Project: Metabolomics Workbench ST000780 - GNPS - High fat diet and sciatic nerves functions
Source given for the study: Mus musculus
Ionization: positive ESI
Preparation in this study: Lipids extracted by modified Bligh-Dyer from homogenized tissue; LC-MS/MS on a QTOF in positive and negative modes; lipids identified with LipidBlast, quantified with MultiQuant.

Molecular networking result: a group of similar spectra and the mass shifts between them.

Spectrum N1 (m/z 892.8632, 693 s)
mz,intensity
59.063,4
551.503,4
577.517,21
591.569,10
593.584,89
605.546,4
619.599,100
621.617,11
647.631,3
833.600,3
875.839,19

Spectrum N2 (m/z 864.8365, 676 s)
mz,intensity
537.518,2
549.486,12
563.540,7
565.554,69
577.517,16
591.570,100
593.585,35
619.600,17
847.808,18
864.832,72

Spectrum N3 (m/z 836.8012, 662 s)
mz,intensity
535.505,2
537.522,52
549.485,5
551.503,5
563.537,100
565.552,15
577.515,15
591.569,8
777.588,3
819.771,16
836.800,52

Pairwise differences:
N2 - N3: 28.035 (+C2H4)
N1 - N3: 56.062 (+C4H8)

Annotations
N3: Tentative composition C53H106NO5+.
N2: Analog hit: TG O-56:2 | [M+NH4]+ | delta -54.0470 | -C4H6. That gives C55H106O5 ([M+NH4]+). The scaffold is a hypothesis.
N1: Tentative composition C57H114NO5+.
